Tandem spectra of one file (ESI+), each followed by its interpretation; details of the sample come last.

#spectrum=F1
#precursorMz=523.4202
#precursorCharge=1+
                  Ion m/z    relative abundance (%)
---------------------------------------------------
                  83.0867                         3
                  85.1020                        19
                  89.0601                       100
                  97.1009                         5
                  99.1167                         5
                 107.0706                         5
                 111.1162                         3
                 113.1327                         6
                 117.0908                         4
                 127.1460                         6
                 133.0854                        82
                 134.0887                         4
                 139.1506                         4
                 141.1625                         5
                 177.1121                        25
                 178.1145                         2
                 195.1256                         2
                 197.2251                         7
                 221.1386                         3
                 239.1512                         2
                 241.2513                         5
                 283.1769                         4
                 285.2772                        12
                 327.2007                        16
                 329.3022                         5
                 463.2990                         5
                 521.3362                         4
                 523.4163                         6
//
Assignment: Ion C28H59O8+, likely [M+H]+ of C28H58O8; structure open. Retention 6.0 min.
Annotated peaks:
  m/z 523.4163 C28H59O8+ (precursor)
  m/z 327.2007 C14H31O8+ (loss of C14H28)
  m/z 113.1327 C8H17+
  m/z 107.0706 C4H11O3+
  m/z 99.1167 C7H15+
  m/z 97.1009 C7H13+
  m/z 85.1020 C6H13+
Structure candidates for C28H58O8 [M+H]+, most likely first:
  CCCCCCCCCCCCCCOCCOCCOCCOCCOCCOCCOCCO (45%)
  none of these (55%)

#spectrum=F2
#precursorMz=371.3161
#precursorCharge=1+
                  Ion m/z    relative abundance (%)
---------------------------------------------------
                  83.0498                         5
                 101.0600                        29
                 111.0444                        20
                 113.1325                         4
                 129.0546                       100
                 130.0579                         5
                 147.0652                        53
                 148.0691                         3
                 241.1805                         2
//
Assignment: Di(2-ethylhexyl) adipate, C22H42O4, [M+H]+, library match (level 2). SMILES CCCCC(CC)COC(=O)CCCCC(=O)OCC(CC)CCCC. Retention 7.5 min.
Annotated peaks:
  m/z 241.1805 C14H25O3+ (*C(=O)CCCCC(=O)OCC(CC)CCCC)
  m/z 147.0652 C6H11O4+
  m/z 129.0546 C6H9O3+
  m/z 111.0444 C6H7O2+
  m/z 101.0600 C5H9O2+

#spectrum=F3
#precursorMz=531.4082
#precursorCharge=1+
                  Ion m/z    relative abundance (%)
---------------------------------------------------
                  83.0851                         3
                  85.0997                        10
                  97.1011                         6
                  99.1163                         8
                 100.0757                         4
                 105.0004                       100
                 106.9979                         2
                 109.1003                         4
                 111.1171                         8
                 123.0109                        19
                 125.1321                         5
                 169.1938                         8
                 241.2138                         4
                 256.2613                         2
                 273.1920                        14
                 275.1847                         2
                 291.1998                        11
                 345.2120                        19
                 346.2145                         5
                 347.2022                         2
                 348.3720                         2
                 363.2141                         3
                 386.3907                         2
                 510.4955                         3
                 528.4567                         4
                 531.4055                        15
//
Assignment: [M+H]+ of C30H58O5S: CCCCCCCCCCCCOC(=O)CCSCCC(=O)OCCCCCCC(O)CCCCC, or an isomer much like it. Retention 8.4 min.
Annotated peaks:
  m/z 531.4055 C30H59O5S+ (precursor)
  m/z 291.1998 C15H31O3S+
  m/z 125.1321 C9H17+
  m/z 123.0109 C3H7O3S+
  m/z 111.1171 C8H15+
  m/z 105.0004 C3H5O2S+
  m/z 99.1163 C7H15+
  m/z 97.1011 C7H13+
Structure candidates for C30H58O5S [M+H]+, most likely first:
  Didodecyl 3,3'-sulphinylbispropionate, CCCCCCCCCCCCOC(=O)CC[S+]([O-])CCC(=O)OCCCCCCCCCCCC (21%)
  CCCCCCCCCCCCOC(=O)CCSCCC(=O)OCCCCCCC(O)CCCCC (12%)
  none of these (67%)

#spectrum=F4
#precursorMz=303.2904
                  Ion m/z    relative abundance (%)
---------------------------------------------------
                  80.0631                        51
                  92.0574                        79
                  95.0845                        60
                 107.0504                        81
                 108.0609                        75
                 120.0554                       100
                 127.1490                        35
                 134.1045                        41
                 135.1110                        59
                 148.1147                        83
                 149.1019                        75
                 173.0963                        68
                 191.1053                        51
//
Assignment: Unknown. Retention 7.4 min.

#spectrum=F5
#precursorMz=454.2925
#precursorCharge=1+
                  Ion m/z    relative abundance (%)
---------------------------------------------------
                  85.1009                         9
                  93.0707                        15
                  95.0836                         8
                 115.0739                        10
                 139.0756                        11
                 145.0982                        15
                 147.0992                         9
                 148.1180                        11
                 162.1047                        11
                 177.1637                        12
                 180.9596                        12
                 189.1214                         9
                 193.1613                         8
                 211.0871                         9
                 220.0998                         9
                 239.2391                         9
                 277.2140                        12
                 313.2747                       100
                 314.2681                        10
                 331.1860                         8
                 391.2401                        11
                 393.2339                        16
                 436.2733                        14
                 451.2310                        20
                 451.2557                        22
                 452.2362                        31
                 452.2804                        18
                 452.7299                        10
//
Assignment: LPE 16:0, C21H44NO7P, [M+H]+; lysophosphatidylethanolamine by its class-specific fragments. Retention 4.7 min.
Annotated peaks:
  m/z 314.2681 C18H36NO3+ (loss of C3H9O4P)
  m/z 313.2747 C19H37O3+ (loss of C2H8NO4P)
  m/z 177.1637 C13H21+
  m/z 139.0756 C8H11O2+
  m/z 93.0707 C7H9+
  m/z 85.1009 C6H13+

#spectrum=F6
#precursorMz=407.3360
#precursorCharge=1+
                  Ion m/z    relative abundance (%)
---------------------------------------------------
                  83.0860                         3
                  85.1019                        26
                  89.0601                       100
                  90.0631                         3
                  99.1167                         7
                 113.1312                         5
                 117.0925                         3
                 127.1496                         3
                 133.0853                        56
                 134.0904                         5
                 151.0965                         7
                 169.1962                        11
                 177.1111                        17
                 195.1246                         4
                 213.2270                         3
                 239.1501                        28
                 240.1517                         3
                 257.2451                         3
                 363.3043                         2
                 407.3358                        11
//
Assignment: C22H46O6, seen as [M+H]+. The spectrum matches Laureth-5, O(CCOCCO)CCOCCOCCOCCCCCCCCCCCC (MSI level 2). The spectrum does not place double bonds or branches. Retention 5.3 min.
Annotated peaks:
  m/z 407.3358 C22H47O6+ (precursor)
  m/z 239.1501 C10H23O6+ (loss of C12H24)
  m/z 151.0965 C6H15O4+
  m/z 99.1167 C7H15+
  m/z 85.1019 C6H13+

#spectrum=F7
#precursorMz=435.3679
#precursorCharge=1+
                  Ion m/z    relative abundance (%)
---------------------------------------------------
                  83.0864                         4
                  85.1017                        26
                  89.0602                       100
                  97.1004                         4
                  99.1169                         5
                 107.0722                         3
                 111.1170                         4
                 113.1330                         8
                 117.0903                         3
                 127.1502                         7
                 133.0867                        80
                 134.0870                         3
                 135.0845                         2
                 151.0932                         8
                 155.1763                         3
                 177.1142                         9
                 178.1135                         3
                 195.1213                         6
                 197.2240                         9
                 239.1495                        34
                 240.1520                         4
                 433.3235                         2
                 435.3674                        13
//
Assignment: Ion C24H51O6+, likely [M+H]+ of C24H50O6; structure open. Retention 6.1 min.
Annotated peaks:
  m/z 435.3674 C24H51O6+ (precursor)
  m/z 239.1495 C10H23O6+ (loss of C14H28)
  m/z 113.1330 C8H17+
  m/z 99.1169 C7H15+
  m/z 85.1017 C6H13+
Structure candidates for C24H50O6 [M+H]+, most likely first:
  CCCCCCCCCCCCCCOCCOCCOCCOCCOCCO (47%)
  none of these (53%)

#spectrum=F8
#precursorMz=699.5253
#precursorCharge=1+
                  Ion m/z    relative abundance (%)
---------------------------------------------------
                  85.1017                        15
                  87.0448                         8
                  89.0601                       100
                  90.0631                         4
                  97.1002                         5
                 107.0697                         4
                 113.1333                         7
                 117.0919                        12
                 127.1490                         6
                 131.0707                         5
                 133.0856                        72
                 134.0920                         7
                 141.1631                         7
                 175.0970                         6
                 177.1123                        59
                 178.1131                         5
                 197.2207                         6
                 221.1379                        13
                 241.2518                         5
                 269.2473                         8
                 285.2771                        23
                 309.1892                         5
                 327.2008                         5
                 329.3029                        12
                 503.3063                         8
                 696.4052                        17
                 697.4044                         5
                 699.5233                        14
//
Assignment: Ion C36H75O12+, likely [M+H]+ of C36H74O12; structure open. Retention 5.9 min.
Annotated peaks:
  m/z 699.5233 C36H75O12+ (precursor)
  m/z 503.3063 C22H47O12+ (loss of C14H28)
  m/z 327.2008 C14H31O8+
  m/z 269.2473 C17H33O2+
  m/z 241.2518 C16H33O+
  m/z 221.1379 C10H21O5+
  m/z 177.1123 C8H17O4+
  m/z 175.0970 C8H15O4+
  m/z 141.1631 C10H21+
  m/z 133.0856 C6H13O3+
  m/z 131.0707 C6H11O3+
  m/z 127.1490 C9H19+
  m/z 117.0919 C6H13O2+
  m/z 113.1333 C8H17+
  m/z 107.0697 C4H11O3+
  m/z 89.0601 C4H9O2+
  m/z 87.0448 C4H7O2+
  m/z 85.1017 C6H13+
Structure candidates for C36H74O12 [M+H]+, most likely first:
  CCCCCCCCCCCCCCOCCOCCOCCOCCOCCOCCOCCOCCOCCOCCOCCO (47%)
  none of these (53%)

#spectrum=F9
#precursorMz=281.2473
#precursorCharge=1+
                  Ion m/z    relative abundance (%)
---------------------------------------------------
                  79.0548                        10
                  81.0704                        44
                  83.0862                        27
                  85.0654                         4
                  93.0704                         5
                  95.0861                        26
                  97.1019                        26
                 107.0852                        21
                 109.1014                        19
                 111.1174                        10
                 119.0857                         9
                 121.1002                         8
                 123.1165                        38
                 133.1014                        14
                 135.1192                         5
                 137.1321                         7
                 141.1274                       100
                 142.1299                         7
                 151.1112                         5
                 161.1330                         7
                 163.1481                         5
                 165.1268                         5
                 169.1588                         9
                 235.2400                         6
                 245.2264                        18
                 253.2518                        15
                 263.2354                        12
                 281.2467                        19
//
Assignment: The ion is C18H33O2+. Retention 5.5 min.
Annotated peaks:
  m/z 281.2467 C18H33O2+ (precursor)
  m/z 253.2518 C17H33O+ (loss of CO)
  m/z 245.2264 C18H29+ (loss of 2 H2O)
  m/z 169.1588 C11H21O+ (loss of C7H12O)
  m/z 165.1268 C11H17O+ (loss of C7H16O)
  m/z 163.1481 C12H19+ (loss of C6H14O2)
  m/z 151.1112 C10H15O+ (loss of C8H18O)
  m/z 141.1274 C9H17O+ (loss of C9H16O)
  m/z 137.1321 C10H17+ (loss of C8H16O2)
  m/z 133.1014 C10H13+ (loss of C8H20O2)
  m/z 123.1165 C9H15+ (loss of C9H18O2)
  m/z 119.0857 C9H11+ (loss of C9H22O2)
  m/z 111.1174 C8H15+ (loss of C10H18O2)
  m/z 109.1014 C8H13+ (loss of C10H20O2)
  m/z 107.0852 C8H11+ (loss of C10H22O2)
  m/z 97.1019 C7H13+ (loss of C11H20O2)
  m/z 95.0861 C7H11+ (loss of C11H22O2)
  m/z 93.0704 C7H9+ (loss of C11H24O2)
  m/z 85.0654 C5H9O+ (loss of C13H24O)
  m/z 83.0862 C6H11+ (loss of C12H22O2)
  m/z 81.0704 C6H9+
  m/z 79.0548 C6H7+

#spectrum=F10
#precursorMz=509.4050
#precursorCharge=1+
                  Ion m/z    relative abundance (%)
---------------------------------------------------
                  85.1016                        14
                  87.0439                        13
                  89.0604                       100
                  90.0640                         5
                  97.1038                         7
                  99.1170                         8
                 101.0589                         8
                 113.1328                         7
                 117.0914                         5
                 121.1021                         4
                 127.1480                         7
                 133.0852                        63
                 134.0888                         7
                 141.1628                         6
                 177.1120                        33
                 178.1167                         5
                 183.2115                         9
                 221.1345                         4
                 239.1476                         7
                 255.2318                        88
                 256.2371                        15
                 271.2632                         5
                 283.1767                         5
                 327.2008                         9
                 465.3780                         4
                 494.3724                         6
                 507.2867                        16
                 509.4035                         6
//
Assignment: Ion C27H57O8+, likely [M+H]+ of C27H56O8; structure open. Retention 5.7 min.
Annotated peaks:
  m/z 509.4035 C27H57O8+ (precursor)
  m/z 327.2008 C14H31O8+ (loss of C13H26)
  m/z 271.2632 C17H35O2+
  m/z 255.2318 C16H31O2+
  m/z 183.2115 C13H27+
  m/z 127.1480 C9H19+
  m/z 121.1021 C9H13+
  m/z 117.0914 C6H13O2+
  m/z 113.1328 C8H17+
  m/z 101.0589 C5H9O2+
  m/z 99.1170 C7H15+
  m/z 87.0439 C4H7O2+
  m/z 85.1016 C6H13+
Structure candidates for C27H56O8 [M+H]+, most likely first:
  CCCCCCCCCCCCCOCCOCCOCCOCCOCCOCCOCCO (11%)
  CC(C)CCCCCCCCCCOCCOCCOCCOCCOCCOCCOCCO (5%)
  none of these (84%)

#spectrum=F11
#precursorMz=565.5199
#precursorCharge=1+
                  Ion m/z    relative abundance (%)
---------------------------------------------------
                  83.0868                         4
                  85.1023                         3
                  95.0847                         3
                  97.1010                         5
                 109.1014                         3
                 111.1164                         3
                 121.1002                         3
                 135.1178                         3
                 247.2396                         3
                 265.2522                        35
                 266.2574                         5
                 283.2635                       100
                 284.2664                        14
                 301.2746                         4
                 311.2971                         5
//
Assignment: The ion is C36H69O4+. Retention 7.3 min.
Annotated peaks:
  m/z 301.2746 C18H37O3+
  m/z 283.2635 C18H35O2+
  m/z 265.2522 C18H33O+
  m/z 97.1010 C7H13+

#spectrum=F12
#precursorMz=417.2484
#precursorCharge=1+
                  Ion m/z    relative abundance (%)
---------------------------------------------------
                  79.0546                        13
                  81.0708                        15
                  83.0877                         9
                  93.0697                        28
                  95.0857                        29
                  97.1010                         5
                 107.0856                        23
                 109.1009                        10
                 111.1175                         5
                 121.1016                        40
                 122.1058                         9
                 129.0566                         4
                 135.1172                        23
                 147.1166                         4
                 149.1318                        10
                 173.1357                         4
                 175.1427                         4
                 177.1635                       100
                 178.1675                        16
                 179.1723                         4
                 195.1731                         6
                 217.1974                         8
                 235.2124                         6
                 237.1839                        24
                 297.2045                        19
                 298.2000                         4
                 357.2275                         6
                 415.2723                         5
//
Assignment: Ion C21H37O8+, likely [M+H]+ of C21H36O8; structure open. Class: Carboxylic acids and derivatives. Retention 4.3 min.
Annotated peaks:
  m/z 357.2275 C19H33O6+ (loss of C2H4O2)
  m/z 177.1635 C13H21+
  m/z 149.1318 C11H17+
  m/z 135.1172 C10H15+
  m/z 121.1016 C9H13+
  m/z 111.1175 C8H15+
  m/z 109.1009 C8H13+
  m/z 107.0856 C8H11+
  m/z 97.1010 C7H13+
  m/z 95.0857 C7H11+
  m/z 93.0697 C7H9+
  m/z 81.0708 C6H9+
  m/z 79.0546 C6H7+

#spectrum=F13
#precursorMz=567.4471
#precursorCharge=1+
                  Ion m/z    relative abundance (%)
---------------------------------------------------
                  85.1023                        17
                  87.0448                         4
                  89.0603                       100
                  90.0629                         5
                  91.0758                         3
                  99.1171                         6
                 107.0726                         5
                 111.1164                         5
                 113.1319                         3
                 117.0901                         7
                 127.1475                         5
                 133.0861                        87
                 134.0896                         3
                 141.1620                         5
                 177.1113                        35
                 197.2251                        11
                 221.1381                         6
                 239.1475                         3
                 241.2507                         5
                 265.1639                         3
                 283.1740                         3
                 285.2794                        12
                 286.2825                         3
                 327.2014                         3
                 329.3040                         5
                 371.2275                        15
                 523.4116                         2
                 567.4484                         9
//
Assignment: Ion C30H63O9+, likely [M+H]+ of C30H62O9; structure open. Retention 5.9 min.
Annotated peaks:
  m/z 567.4484 C30H63O9+ (precursor)
  m/z 371.2275 C16H35O9+ (loss of C14H28)
  m/z 329.3040 C20H41O3+
  m/z 285.2794 C18H37O2+
  m/z 221.1381 C10H21O5+
  m/z 177.1113 C8H17O4+
  m/z 133.0861 C6H13O3+
  m/z 127.1475 C9H19+
  m/z 111.1164 C8H15+
  m/z 99.1171 C7H15+
  m/z 89.0603 C4H9O2+
  m/z 87.0448 C4H7O2+
Structure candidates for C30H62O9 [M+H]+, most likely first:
  CCCCCCCCCCCCCCOCCOCCOCCOCCOCCOCCOCCOCCO (49%)
  none of these (51%)

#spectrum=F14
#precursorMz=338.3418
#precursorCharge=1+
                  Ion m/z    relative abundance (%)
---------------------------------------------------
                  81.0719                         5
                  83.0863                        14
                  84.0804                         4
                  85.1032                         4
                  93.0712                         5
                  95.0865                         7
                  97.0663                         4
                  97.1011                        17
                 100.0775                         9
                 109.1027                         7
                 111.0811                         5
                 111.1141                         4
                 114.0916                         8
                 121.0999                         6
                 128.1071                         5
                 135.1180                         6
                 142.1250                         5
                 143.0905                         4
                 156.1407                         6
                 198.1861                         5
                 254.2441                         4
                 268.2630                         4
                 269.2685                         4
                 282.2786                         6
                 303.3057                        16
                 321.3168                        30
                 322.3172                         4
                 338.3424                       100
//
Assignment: Ion C22H44NO+, likely [M+H]+ of C22H43NO; structure open. Retention 7.6 min.
Annotated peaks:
  m/z 338.3424 C22H44NO+ (precursor)
  m/z 321.3168 C22H41O+ (loss of NH3)
  m/z 303.3057 C22H39+ (loss of H2O + NH3)
  m/z 282.2786 C18H36NO+ (loss of C4H8)
  m/z 268.2630 C17H34NO+ (loss of C5H10)
  m/z 198.1861 C12H24NO+ (loss of C10H20)
  m/z 128.1071 C7H14NO+
  m/z 114.0916 C6H12NO+
  m/z 111.0811 C7H11O+
  m/z 97.1011 C7H13+
  m/z 95.0865 C7H11+
  m/z 84.0804 C5H10N+
  m/z 83.0863 C6H11+

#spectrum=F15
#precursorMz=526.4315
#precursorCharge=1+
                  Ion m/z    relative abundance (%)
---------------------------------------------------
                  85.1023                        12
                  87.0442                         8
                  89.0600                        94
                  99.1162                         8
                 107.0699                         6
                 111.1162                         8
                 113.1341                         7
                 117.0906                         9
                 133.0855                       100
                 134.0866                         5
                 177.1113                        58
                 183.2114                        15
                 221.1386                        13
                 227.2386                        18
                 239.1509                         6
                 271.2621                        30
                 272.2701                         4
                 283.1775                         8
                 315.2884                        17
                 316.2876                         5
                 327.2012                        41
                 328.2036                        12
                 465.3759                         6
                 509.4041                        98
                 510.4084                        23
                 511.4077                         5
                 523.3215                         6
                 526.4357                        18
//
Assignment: Ion C27H60NO8+, likely [M+NH4]+ of C27H56O8; structure open. Retention 5.6 min.
Annotated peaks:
  m/z 526.4357 C27H60NO8+ (precursor)
  m/z 509.4041 C27H57O8+ (loss of NH3)
  m/z 327.2012 C14H31O8+ (loss of C13H29N)
  m/z 183.2114 C13H27+
  m/z 117.0906 C6H13O2+
  m/z 111.1162 C8H15+
  m/z 107.0699 C4H11O3+
  m/z 99.1162 C7H15+
  m/z 87.0442 C4H7O2+
Structure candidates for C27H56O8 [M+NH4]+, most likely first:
  CCCCCCCCCCCCCOCCOCCOCCOCCOCCOCCOCCO (23%)
  CC(C)CCCCCCCCCCOCCOCCOCCOCCOCCOCCOCCO (16%)
  none of these (61%)

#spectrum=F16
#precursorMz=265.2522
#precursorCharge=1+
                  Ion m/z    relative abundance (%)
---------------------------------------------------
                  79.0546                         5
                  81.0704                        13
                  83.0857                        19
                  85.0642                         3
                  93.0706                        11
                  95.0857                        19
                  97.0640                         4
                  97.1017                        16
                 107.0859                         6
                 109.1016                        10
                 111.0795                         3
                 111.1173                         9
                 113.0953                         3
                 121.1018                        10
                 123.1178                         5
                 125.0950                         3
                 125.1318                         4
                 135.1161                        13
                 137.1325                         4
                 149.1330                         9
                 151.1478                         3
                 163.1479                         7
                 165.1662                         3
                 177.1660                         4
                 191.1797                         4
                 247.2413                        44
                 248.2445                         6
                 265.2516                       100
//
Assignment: The ion is C18H33O+. Class: Fatty Acyls. Retention 5.3 min.
Annotated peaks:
  m/z 265.2516 C18H33O+ (precursor)
  m/z 247.2413 C18H31+ (loss of H2O)
  m/z 191.1797 C14H23+ (loss of C4H10O)
  m/z 163.1479 C12H19+ (loss of C6H14O)
  m/z 151.1478 C11H19+ (loss of C7H14O)
  m/z 149.1330 C11H17+ (loss of C7H16O)
  m/z 137.1325 C10H17+ (loss of C8H16O)
  m/z 135.1161 C10H15+ (loss of C8H18O)
  m/z 125.1318 C9H17+ (loss of C9H16O)
  m/z 123.1178 C9H15+ (loss of C9H18O)
  m/z 121.1018 C9H13+ (loss of C9H20O)
  m/z 113.0953 C7H13O+ (loss of C11H20)
  m/z 111.1173 C8H15+ (loss of C10H18O)
  m/z 109.1016 C8H13+ (loss of C10H20O)
  m/z 107.0859 C8H11+ (loss of C10H22O)
  m/z 97.1017 C7H13+ (loss of C11H20O)
  m/z 97.0640 C6H9O+ (loss of C12H24)
  m/z 95.0857 C7H11+ (loss of C11H22O)
  m/z 93.0706 C7H9+ (loss of C11H24O)
  m/z 85.0642 C5H9O+ (loss of C13H24)
  m/z 83.0857 C6H11+ (loss of C12H22O)
  m/z 81.0704 C6H9+ (loss of C12H24O)
  m/z 79.0546 C6H7+ (loss of C12H26O)

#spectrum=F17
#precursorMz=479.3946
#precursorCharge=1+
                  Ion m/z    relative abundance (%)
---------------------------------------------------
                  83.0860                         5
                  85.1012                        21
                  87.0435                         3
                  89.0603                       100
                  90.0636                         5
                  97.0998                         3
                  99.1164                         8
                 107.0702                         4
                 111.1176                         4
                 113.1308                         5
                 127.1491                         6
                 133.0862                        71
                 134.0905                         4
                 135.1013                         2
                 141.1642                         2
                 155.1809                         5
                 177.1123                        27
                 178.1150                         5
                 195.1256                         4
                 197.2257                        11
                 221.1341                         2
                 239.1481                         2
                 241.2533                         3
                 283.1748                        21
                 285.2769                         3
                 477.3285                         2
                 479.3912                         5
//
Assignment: Ion C26H55O7+, likely [M+H]+ of C26H54O7; structure open. Retention 6.0 min.
Annotated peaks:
  m/z 479.3912 C26H55O7+ (precursor)
  m/z 283.1748 C12H27O7+ (loss of C14H28)
  m/z 197.2257 C14H29+
  m/z 127.1491 C9H19+
  m/z 107.0702 C4H11O3+
  m/z 99.1164 C7H15+
  m/z 85.1012 C6H13+
  m/z 83.0860 C6H11+
Structure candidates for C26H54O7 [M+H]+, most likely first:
  3,6,9,12,15,18-Hexaoxadotriacontan-1-ol, CCCCCCCCCCCCCCOCCOCCOCCOCCOCCOCCO (47%)
  none of these (53%)

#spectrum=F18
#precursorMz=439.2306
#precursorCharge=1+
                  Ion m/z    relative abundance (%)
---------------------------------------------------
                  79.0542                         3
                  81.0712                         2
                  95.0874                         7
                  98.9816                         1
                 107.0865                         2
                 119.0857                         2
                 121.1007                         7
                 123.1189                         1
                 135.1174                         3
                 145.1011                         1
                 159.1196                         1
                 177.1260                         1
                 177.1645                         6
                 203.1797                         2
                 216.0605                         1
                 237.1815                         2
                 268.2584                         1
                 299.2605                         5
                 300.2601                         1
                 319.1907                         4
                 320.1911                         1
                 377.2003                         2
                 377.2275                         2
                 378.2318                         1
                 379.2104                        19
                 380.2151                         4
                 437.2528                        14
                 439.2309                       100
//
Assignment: Ion C21H36NaO8+, likely [M+Na]+ of C21H36O8; structure open. Retention 4.3 min.
Annotated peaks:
  m/z 439.2309 C21H36NaO8+ (precursor)
  m/z 379.2104 C19H32NaO6+ (loss of C2H4O2)
  m/z 319.1907 C19H27O4+ (loss of C2H9NaO4)
  m/z 203.1797 C15H23+
  m/z 177.1645 C13H21+
  m/z 177.1260 C10H18NaO+
  m/z 145.1011 C11H13+
  m/z 135.1174 C10H15+
  m/z 121.1007 C9H13+
  m/z 119.0857 C9H11+
  m/z 107.0865 C8H11+
  m/z 79.0542 C6H7+

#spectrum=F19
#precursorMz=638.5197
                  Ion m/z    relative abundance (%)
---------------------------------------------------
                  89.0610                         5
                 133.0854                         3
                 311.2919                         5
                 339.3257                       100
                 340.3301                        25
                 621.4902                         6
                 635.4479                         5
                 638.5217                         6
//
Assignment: No confident match or formula. Retention 7.7 min.

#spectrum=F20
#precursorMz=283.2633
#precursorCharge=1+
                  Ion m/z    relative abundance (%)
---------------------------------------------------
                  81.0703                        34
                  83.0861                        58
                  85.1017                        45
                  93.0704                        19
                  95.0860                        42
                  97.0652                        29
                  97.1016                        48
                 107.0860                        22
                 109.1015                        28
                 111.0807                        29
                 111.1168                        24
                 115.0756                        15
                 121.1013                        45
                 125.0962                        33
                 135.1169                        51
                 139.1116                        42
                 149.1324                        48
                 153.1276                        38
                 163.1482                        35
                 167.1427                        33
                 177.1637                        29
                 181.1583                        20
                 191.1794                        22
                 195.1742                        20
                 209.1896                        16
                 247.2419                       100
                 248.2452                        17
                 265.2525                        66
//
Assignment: The ion is C18H35O2+. Possibly formed in the source. Retention 5.3 min.
Annotated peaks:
  m/z 265.2525 C18H33O+ (loss of H2O)
  m/z 247.2419 C18H31+ (loss of 2 H2O)
  m/z 209.1896 C14H25O+ (loss of C4H10O)
  m/z 195.1742 C13H23O+ (loss of C5H12O)
  m/z 181.1583 C12H21O+ (loss of C6H14O)
  m/z 167.1427 C11H19O+ (loss of C7H16O)
  m/z 153.1276 C10H17O+ (loss of C8H18O)
  m/z 149.1324 C11H17+ (loss of C7H18O2)
  m/z 139.1116 C9H15O+ (loss of C9H20O)
  m/z 135.1169 C10H15+ (loss of C8H20O2)
  m/z 125.0962 C8H13O+ (loss of C10H22O)
  m/z 121.1013 C9H13+ (loss of C9H22O2)
  m/z 115.0756 C6H11O2+ (loss of C12H24)
  m/z 111.1168 C8H15+ (loss of C10H20O2)
  m/z 111.0807 C7H11O+ (loss of C11H24O)
  m/z 109.1015 C8H13+ (loss of C10H22O2)
  m/z 107.0860 C8H11+ (loss of C10H24O2)
  m/z 97.1016 C7H13+ (loss of C11H22O2)
  m/z 97.0652 C6H9O+ (loss of C12H26O)
  m/z 95.0860 C7H11+ (loss of C11H24O2)
  m/z 93.0704 C7H9+ (loss of C11H26O2)
  m/z 85.1017 C6H13+ (loss of C12H22O2)
  m/z 83.0861 C6H11+
  m/z 81.0703 C6H9+

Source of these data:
Organism: Homo sapiens
MS platform: maXis
Preparation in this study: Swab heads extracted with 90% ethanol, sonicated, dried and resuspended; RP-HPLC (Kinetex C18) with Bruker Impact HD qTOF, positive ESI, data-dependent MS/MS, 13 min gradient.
Method: RP C18 LC-MS/MS positive, maXis qTOF
Extract: 90% ethanol
Material: feces (swab extract)
Data set: AMG 500 antibiotics 09222016
